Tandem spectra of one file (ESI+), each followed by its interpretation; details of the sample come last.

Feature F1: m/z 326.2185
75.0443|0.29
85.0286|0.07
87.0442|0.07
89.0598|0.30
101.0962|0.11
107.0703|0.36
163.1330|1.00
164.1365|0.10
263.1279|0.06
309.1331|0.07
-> C14H32NO7+; most likely C14H28O7 as [M+NH4]+. No structure assigned. Confidence 0.97. Retention 299 s.
Chance of each structure for C14H28O7 [M+NH4]+: CCCCOCCOCCOC1OC(C)C(O)C(O)C1O (in silico): 14%; CC(C)COCCOCCOC1OC(C)C(O)C(O)C1O: 5%; something else: 81%

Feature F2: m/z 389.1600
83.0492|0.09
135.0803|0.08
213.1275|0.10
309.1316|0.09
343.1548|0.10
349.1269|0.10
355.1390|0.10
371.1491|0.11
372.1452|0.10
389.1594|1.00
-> Ion formula C21H25O7+; adduct and structure open. Confidence 0.90. Retention 303 s.

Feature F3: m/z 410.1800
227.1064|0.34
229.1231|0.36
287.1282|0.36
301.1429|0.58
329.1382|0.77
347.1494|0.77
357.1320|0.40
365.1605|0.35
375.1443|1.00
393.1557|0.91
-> C20H28NO8+; most likely C20H24O8 as [M+NH4]+. No structure assigned. Confidence 0.93. Retention 309 s.

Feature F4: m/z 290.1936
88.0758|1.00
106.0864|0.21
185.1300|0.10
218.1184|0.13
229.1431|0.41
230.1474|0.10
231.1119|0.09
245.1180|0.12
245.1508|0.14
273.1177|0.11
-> C14H28NO5+; most likely C14H27NO5 as [M+H]+. No structure assigned. Confidence 0.97. Retention 311 s.

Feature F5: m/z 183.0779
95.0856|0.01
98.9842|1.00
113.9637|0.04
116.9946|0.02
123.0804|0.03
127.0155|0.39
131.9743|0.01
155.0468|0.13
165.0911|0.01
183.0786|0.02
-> C6H15O4P, seen as [M+H]+; assigned to Triethyl phosphate, CCOP(=O)(OCC)OCC. Class: Organic phosphoric acids and derivatives. Confidence 0.98. Retention 311 s.
Chance of each structure for C6H15O4P [M+H]+: Triethyl phosphate, CCOP(=O)(OCC)OCC: 98%; something else: 2%

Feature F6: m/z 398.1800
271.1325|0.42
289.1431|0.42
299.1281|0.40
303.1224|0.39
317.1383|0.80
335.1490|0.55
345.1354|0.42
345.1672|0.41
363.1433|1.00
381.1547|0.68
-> C19H28NO8+; most likely C19H24O8 as [M+NH4]+. No structure assigned. Confidence 0.92. Retention 314 s.

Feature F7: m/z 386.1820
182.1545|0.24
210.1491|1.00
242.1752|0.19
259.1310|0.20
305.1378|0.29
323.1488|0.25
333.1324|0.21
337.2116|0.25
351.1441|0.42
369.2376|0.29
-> Ion formula C18H28NO8+; adduct and structure open. Confidence 0.99. Retention 315 s.

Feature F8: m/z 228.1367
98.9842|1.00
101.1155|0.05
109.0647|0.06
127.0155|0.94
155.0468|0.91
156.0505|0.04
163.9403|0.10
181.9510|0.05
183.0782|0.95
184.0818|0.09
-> C8H23NO4P+; most likely C8H19O4P as [M+NH4]+. No structure assigned. Class: Organic phosphoric acids and derivatives. Confidence 0.94. Retention 321 s.
Chance of each structure for C8H19O4P [M+NH4]+: butyl diethyl phosphate, CCCCOP(=O)(OCC)OCC: 40%; diethyl 2-methylpropyl phosphate, CCOP(=O)(OCC)OCC(C)C: 3%; something else: 57%

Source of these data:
Source given for the study: environmental samples
Mass spectrometer: Q Exactive
Study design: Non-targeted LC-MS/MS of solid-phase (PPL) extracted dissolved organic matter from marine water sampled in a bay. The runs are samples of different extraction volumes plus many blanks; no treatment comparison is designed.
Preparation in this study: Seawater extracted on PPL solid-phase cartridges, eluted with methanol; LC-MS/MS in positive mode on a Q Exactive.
Material: seawater dissolved organic matter
Extract: PPL solid-phase extraction
Method: positive mode
Dataset: Marine DOM Hawaii K-Bay Survey
Accession: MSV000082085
